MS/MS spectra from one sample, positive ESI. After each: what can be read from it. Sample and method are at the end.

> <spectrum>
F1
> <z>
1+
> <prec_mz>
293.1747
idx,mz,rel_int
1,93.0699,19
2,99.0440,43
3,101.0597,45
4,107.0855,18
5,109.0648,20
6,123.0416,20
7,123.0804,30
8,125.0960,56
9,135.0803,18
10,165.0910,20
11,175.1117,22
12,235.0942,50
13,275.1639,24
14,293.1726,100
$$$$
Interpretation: The ion is C17H25O4+. (p = 0.99). Elutes at 6.0 min.
Peaks: 93.0699 C7H9+ | 99.0440 C5H7O2+ | 101.0597 C5H9O2+ | 107.0855 C8H11+ | 109.0648 C7H9O+ | 125.0960 C8H13O+ | 165.0910 C10H13O2+ | 175.1117 C12H15O+ | 275.1639 C17H23O3+ (loss of H2O) | 293.1726 C17H25O4+ (precursor)

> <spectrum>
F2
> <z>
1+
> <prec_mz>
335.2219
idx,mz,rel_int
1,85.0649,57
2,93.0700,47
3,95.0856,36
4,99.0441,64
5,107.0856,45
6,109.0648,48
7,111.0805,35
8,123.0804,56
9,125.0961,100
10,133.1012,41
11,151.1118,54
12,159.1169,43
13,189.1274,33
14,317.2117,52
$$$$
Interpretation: The ion is C20H31O4+. (p = 1.00). Elutes at 6.0 min.
Peaks: 85.0649 C5H9O+ | 93.0700 C7H9+ | 95.0856 C7H11+ | 99.0441 C5H7O2+ | 107.0856 C8H11+ | 109.0648 C7H9O+ | 111.0805 C7H11O+ | 125.0961 C8H13O+ | 151.1118 C10H15O+ | 159.1169 C12H15+ | 189.1274 C13H17O+ | 317.2117 C20H29O3+ (loss of H2O)

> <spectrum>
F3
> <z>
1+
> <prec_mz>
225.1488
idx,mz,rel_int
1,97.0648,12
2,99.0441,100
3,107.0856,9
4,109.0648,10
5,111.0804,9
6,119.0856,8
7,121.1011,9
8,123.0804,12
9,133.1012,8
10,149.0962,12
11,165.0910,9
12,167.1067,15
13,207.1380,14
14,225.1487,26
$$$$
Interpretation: Likely formula C13H20O3 ([M+H]+, ion C13H21O3+). (p = 0.88). Elutes at 6.0 min.
Peaks: 97.0648 C6H9O+ | 99.0441 C5H7O2+ | 107.0856 C8H11+ | 109.0648 C7H9O+ | 111.0804 C7H11O+ | 119.0856 C9H11+ | 149.0962 C10H13O+ (loss of C3H8O2) | 165.0910 C10H13O2+ (loss of C3H8O) | 167.1067 C10H15O2+ (loss of C3H6O) | 207.1380 C13H19O2+ (loss of H2O) | 225.1487 C13H21O3+ (precursor)

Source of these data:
Source given for the study: environmental samples
Instrument: Q Exactive
Preparation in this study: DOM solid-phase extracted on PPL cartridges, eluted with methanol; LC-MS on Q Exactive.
Sample: extract: PPL solid-phase extraction, methanol; setting: water depth 900 m; material: seawater dissolved organic matter (PPL extract)
Data set: DOM - Patagonia Fjord
MassIVE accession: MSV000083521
